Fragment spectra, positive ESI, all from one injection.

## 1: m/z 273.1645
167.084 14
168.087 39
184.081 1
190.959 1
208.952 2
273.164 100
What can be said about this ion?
Not annotated. RT 5.7 min.

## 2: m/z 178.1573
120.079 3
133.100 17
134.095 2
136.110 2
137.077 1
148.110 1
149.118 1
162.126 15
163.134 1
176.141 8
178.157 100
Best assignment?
C12H20N+; most likely C12H19N as [M+H]+. No structure assigned. Class: Benzene and substituted derivatives. RT 6.0 min.
Peak formulas, by exact mass: 178.157 = C12H20N+ precursor; 162.126 = C11H16N+ (loss of CH4); 148.110 = C10H14N+ (loss of C2H6); 136.110 = C9H14N+ (loss of C3H6); 134.095 = C9H12N+ (loss of C3H8); 133.100 = C10H13+ (loss of C2H7N); 120.079 = C8H10N+ (loss of C4H10)
Possible structures for C12H19N [M+H]+ (probability): 2,6-Diisopropylaniline, CC(C)c1cccc(C(C)C)c1N (0.31); other (0.69)

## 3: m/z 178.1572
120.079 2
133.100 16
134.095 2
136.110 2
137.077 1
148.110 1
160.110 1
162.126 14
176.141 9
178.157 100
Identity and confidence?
C12H20N+; most likely C12H19N as [M+H]+. No structure assigned. RT 5.9 min.
Peak formulas, by exact mass: 178.157 = C12H20N+ precursor; 162.126 = C11H16N+ (loss of CH4); 148.110 = C10H14N+ (loss of C2H6); 136.110 = C9H14N+ (loss of C3H6); 134.095 = C9H12N+ (loss of C3H8); 133.100 = C10H13+ (loss of C2H7N); 120.079 = C8H10N+ (loss of C4H10)
Possible structures for C12H19N [M+H]+ (probability): 2,6-Diisopropylaniline, CC(C)c1cccc(C(C)C)c1N (0.31); other (0.69)

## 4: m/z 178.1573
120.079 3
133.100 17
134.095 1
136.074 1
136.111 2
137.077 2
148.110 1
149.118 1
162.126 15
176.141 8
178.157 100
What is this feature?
C12H20N+; most likely C12H19N as [M+H]+. No structure assigned. RT 6.8 min.
Peak formulas, by exact mass: 178.157 = C12H20N+ precursor; 162.126 = C11H16N+ (loss of CH4); 148.110 = C10H14N+ (loss of C2H6); 136.111 = C9H14N+ (loss of C3H6); 134.095 = C9H12N+ (loss of C3H8); 133.100 = C10H13+ (loss of C2H7N); 120.079 = C8H10N+ (loss of C4H10)
Possible structures for C12H19N [M+H]+ (probability): 2,6-Diisopropylaniline, CC(C)c1cccc(C(C)C)c1N (0.31); other (0.69)

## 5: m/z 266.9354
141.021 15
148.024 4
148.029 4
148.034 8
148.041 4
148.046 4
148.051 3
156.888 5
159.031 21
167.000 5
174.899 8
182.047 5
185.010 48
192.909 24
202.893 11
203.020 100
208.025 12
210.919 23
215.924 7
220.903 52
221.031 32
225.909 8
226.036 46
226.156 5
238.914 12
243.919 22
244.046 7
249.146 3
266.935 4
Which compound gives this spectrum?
Unknown. RT 5.6 min.

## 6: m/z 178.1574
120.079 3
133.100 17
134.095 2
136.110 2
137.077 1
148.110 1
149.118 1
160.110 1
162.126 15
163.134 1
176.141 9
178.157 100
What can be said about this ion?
C12H20N+; most likely C12H19N as [M+H]+. No structure assigned. Class: Benzene and substituted derivatives. RT 6.6 min.
Peak formulas, by exact mass: 178.157 = C12H20N+ precursor; 162.126 = C11H16N+ (loss of CH4); 148.110 = C10H14N+ (loss of C2H6); 136.110 = C9H14N+ (loss of C3H6); 134.095 = C9H12N+ (loss of C3H8); 133.100 = C10H13+ (loss of C2H7N); 120.079 = C8H10N+ (loss of C4H10)
Possible structures for C12H19N [M+H]+ (probability): 2,6-Diisopropylaniline, CC(C)c1cccc(C(C)C)c1N (0.31); other (0.69)

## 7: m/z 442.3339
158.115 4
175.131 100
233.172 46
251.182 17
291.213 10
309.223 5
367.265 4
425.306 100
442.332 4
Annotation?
C21H48NO8+; most likely C21H44O8 as [M+NH4]+. No structure assigned. Class: Organooxygen compounds. RT 6.1 min.
Peak formulas, by exact mass: 442.332 = C21H48NO8+ precursor; 425.306 = C21H45O8+ (loss of NH3); 367.265 = C18H39O7+ (loss of C3H9NO); 309.223 = C15H33O6+; 251.182 = C12H27O5+; 233.172 = C12H25O4+; 175.131 = C9H19O3+; 158.115 = C8H16NO2+

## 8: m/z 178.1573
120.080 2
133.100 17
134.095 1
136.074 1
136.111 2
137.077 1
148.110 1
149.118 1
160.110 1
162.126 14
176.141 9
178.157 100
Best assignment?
C12H20N+; most likely C12H19N as [M+H]+. No structure assigned. RT 6.1 min.
Peak formulas, by exact mass: 178.157 = C12H20N+ precursor; 162.126 = C11H16N+ (loss of CH4); 148.110 = C10H14N+ (loss of C2H6); 136.111 = C9H14N+ (loss of C3H6); 134.095 = C9H12N+ (loss of C3H8); 133.100 = C10H13+ (loss of C2H7N); 120.080 = C8H10N+ (loss of C4H10)
Possible structures for C12H19N [M+H]+ (probability): 2,6-Diisopropylaniline, CC(C)c1cccc(C(C)C)c1N (0.31); other (0.69)

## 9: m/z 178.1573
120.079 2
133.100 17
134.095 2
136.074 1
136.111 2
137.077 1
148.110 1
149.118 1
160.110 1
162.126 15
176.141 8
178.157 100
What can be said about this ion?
C12H20N+; most likely C12H19N as [M+H]+. No structure assigned. RT 6.5 min.
Peak formulas, by exact mass: 178.157 = C12H20N+ precursor; 162.126 = C11H16N+ (loss of CH4); 148.110 = C10H14N+ (loss of C2H6); 136.111 = C9H14N+ (loss of C3H6); 134.095 = C9H12N+ (loss of C3H8); 133.100 = C10H13+ (loss of C2H7N); 120.079 = C8H10N+ (loss of C4H10)
Possible structures for C12H19N [M+H]+ (probability): 2,6-Diisopropylaniline, CC(C)c1cccc(C(C)C)c1N (0.31); other (0.69)

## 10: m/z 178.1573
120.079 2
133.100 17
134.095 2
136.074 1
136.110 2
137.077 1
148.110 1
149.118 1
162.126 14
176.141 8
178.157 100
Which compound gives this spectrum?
C12H20N+; most likely C12H19N as [M+H]+. No structure assigned. Class: Benzene and substituted derivatives. RT 6.7 min.
Peak formulas, by exact mass: 178.157 = C12H20N+ precursor; 162.126 = C11H16N+ (loss of CH4); 148.110 = C10H14N+ (loss of C2H6); 136.110 = C9H14N+ (loss of C3H6); 134.095 = C9H12N+ (loss of C3H8); 133.100 = C10H13+ (loss of C2H7N); 120.079 = C8H10N+ (loss of C4H10)
Possible structures for C12H19N [M+H]+ (probability): 2,6-Diisopropylaniline, CC(C)c1cccc(C(C)C)c1N (0.31); other (0.69)

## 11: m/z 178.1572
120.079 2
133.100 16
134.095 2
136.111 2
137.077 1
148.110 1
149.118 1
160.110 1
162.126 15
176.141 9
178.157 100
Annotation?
C12H20N+; most likely C12H19N as [M+H]+. No structure assigned. RT 6.4 min.
Peak formulas, by exact mass: 178.157 = C12H20N+ precursor; 162.126 = C11H16N+ (loss of CH4); 148.110 = C10H14N+ (loss of C2H6); 136.111 = C9H14N+ (loss of C3H6); 134.095 = C9H12N+ (loss of C3H8); 133.100 = C10H13+ (loss of C2H7N); 120.079 = C8H10N+ (loss of C4H10)
Possible structures for C12H19N [M+H]+ (probability): 2,6-Diisopropylaniline, CC(C)c1cccc(C(C)C)c1N (0.31); other (0.69)

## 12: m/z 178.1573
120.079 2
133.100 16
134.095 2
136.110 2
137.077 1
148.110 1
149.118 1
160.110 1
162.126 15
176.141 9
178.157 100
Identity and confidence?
C12H20N+; most likely C12H19N as [M+H]+. No structure assigned. RT 5.6 min.
Peak formulas, by exact mass: 178.157 = C12H20N+ precursor; 162.126 = C11H16N+ (loss of CH4); 148.110 = C10H14N+ (loss of C2H6); 136.110 = C9H14N+ (loss of C3H6); 134.095 = C9H12N+ (loss of C3H8); 133.100 = C10H13+ (loss of C2H7N); 120.079 = C8H10N+ (loss of C4H10)
Possible structures for C12H19N [M+H]+ (probability): 2,6-Diisopropylaniline, CC(C)c1cccc(C(C)C)c1N (0.31); other (0.69)

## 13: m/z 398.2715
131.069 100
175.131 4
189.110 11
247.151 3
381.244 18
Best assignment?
C18H40NO8+; most likely C18H36O8 as [M+NH4]+. No structure assigned. RT 5.6 min.
Peak formulas, by exact mass: 381.244 = C18H37O8+ (loss of NH3); 189.110 = C9H17O4+; 131.069 = C6H11O3+
Possible structures for C18H36O8 [M+NH4]+ (probability): CC(O)COC(C)COC(C)COC(C)COC(C)COC(C)C(=O)O (in silico) (0.14); CC(O)COC(C)COC(C)COC(C)C(=O)OC(C)COC(C)CO (0.05); other (0.81)

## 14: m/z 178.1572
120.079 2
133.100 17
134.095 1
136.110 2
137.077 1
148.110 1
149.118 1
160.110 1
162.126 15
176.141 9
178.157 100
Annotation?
C12H20N+; most likely C12H19N as [M+H]+. No structure assigned. Class: Benzene and substituted derivatives. RT 6.3 min.
Peak formulas, by exact mass: 178.157 = C12H20N+ precursor; 162.126 = C11H16N+ (loss of CH4); 148.110 = C10H14N+ (loss of C2H6); 136.110 = C9H14N+ (loss of C3H6); 134.095 = C9H12N+ (loss of C3H8); 133.100 = C10H13+ (loss of C2H7N); 120.079 = C8H10N+ (loss of C4H10)
Possible structures for C12H19N [M+H]+ (probability): 2,6-Diisopropylaniline, CC(C)c1cccc(C(C)C)c1N (0.31); other (0.69)

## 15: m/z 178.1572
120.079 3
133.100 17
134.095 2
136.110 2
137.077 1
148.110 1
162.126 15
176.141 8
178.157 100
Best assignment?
C12H20N+; most likely C12H19N as [M+H]+. No structure assigned. RT 5.5 min.
Peak formulas, by exact mass: 178.157 = C12H20N+ precursor; 162.126 = C11H16N+ (loss of CH4); 148.110 = C10H14N+ (loss of C2H6); 136.110 = C9H14N+ (loss of C3H6); 134.095 = C9H12N+ (loss of C3H8); 133.100 = C10H13+ (loss of C2H7N); 120.079 = C8H10N+ (loss of C4H10)
Possible structures for C12H19N [M+H]+ (probability): 2,6-Diisopropylaniline, CC(C)c1cccc(C(C)C)c1N (0.31); other (0.69)

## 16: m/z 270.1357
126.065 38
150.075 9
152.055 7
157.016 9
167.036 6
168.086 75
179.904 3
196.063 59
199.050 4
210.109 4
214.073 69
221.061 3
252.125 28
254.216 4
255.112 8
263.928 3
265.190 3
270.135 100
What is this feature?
C11H20N5OS+; most likely C11H19N5OS as [M+H]+. No structure assigned. RT 6.2 min.
Peak formulas, by exact mass: 270.135 = C11H20N5OS+ precursor; 255.112 = C10H17N5OS+•; 252.125 = C11H18N5S+ (loss of H2O); 214.073 = C7H12N5OS+ (loss of C4H8); 196.063 = C7H10N5S+ (loss of C4H10O); 168.086 = C6H10N5O+; 167.036 = C6H7N4S+; 157.016 = C4H5N4OS+; 152.055 = C5H6N5O+; 150.075 = C6H8N5+; 126.065 = C5H8N3O+
Possible structures for C11H19N5OS [M+H]+ (probability): CS(=O)c1nc(NC2CC2)nc(NC(C)(C)C)n1 (0.49); other (0.51)

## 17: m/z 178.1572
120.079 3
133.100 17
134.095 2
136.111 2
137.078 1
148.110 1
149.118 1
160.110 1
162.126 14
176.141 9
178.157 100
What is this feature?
C12H20N+; most likely C12H19N as [M+H]+. No structure assigned. Class: Benzene and substituted derivatives. RT 5.7 min.
Peak formulas, by exact mass: 178.157 = C12H20N+ precursor; 162.126 = C11H16N+ (loss of CH4); 136.111 = C9H14N+ (loss of C3H6); 134.095 = C9H12N+ (loss of C3H8); 133.100 = C10H13+ (loss of C2H7N); 120.079 = C8H10N+ (loss of C4H10)
Possible structures for C12H19N [M+H]+ (probability): 2,6-Diisopropylaniline, CC(C)c1cccc(C(C)C)c1N (0.31); other (0.69)

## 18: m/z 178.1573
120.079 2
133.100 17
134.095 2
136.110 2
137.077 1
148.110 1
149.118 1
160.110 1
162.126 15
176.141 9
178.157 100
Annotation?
C12H20N+; most likely C12H19N as [M+H]+. No structure assigned. RT 6.2 min.
Peak formulas, by exact mass: 178.157 = C12H20N+ precursor; 162.126 = C11H16N+ (loss of CH4); 148.110 = C10H14N+ (loss of C2H6); 136.110 = C9H14N+ (loss of C3H6); 134.095 = C9H12N+ (loss of C3H8); 133.100 = C10H13+ (loss of C2H7N); 120.079 = C8H10N+ (loss of C4H10)
Possible structures for C12H19N [M+H]+ (probability): 2,6-Diisopropylaniline, CC(C)c1cccc(C(C)C)c1N (0.31); other (0.69)

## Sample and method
MS platform: Orbitrap Fusion
Sample: method: positive mode MS2, Orbitrap Fusion; run type: blank
Title: DOM Interlab-LCMS 2021 - lab20
